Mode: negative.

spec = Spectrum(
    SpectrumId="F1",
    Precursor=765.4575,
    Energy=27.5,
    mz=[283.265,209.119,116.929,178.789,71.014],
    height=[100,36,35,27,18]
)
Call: No annotation.

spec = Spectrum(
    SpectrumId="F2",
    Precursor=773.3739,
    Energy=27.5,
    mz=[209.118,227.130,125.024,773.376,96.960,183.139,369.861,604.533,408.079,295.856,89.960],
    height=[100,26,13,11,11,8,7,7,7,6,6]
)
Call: Unassigned.

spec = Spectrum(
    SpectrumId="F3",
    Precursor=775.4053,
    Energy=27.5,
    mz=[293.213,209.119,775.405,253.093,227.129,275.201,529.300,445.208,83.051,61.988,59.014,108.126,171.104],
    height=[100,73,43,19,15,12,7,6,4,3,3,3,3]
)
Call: Not annotated.

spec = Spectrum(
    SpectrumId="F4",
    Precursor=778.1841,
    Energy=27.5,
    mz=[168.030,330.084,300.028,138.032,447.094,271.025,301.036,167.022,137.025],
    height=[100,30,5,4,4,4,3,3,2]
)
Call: No confident match or formula.

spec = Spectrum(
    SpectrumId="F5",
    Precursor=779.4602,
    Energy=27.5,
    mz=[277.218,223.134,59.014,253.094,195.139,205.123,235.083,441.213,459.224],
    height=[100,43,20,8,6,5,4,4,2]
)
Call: Unassigned.

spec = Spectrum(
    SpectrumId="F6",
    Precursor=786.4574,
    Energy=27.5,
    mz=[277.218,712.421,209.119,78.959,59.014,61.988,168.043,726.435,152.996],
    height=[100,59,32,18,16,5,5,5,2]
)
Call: Unknown.

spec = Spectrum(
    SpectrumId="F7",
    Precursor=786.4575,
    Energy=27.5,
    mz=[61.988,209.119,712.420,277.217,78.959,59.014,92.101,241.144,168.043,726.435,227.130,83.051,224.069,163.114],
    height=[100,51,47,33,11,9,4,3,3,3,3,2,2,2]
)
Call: Unassigned.

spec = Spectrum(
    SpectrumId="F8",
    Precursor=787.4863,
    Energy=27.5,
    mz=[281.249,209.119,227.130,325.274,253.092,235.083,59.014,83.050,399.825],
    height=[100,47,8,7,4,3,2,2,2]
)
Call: No annotation.

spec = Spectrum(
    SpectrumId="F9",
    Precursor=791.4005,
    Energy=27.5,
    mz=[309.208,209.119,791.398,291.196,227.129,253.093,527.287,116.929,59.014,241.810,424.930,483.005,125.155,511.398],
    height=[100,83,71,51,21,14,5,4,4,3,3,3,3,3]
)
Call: No confident match or formula.

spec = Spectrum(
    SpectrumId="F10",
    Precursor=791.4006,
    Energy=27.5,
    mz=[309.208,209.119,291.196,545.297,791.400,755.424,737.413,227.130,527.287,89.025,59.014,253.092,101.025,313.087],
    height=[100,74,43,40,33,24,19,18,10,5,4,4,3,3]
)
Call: Unknown.

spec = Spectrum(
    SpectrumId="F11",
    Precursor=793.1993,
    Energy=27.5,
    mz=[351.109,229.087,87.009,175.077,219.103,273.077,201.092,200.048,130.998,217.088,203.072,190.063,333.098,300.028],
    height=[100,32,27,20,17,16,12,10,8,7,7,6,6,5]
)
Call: Unknown.

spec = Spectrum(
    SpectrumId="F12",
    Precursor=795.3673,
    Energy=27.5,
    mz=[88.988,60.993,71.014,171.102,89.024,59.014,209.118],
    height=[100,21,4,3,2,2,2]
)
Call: Unknown.

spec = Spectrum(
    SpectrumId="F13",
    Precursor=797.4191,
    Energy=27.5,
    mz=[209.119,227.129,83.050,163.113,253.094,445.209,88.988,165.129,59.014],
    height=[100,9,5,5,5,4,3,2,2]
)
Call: Not annotated.

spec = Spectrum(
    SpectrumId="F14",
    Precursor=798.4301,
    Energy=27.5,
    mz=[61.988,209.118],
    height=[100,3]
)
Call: No confident match or formula.

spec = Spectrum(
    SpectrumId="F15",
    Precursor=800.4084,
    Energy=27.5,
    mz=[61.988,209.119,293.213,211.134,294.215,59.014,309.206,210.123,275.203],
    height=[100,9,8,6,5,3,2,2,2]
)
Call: Unknown.

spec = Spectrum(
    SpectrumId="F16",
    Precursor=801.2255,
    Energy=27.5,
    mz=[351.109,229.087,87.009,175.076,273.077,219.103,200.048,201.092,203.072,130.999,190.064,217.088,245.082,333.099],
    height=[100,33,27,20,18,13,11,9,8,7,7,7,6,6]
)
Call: Unknown.

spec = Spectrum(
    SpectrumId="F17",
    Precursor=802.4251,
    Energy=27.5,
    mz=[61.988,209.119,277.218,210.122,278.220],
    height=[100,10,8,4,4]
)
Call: Unknown.

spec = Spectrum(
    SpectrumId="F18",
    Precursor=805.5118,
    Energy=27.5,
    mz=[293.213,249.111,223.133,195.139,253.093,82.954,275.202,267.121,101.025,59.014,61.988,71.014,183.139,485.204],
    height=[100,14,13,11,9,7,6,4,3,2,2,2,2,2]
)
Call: Unknown.

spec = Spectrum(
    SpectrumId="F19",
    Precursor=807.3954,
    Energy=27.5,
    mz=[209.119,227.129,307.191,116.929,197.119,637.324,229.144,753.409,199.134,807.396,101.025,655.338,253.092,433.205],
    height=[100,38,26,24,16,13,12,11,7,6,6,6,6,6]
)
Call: Unassigned.

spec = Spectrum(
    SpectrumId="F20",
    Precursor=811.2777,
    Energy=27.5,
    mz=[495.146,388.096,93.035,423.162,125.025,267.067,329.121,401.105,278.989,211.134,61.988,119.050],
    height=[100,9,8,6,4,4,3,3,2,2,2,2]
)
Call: Not annotated.

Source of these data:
Organism listed for the study: Cercis glabra
MS platform: Q Exactive
Study: Reference metabolome of Cercis glabra, several tissues, redundant spectra removed
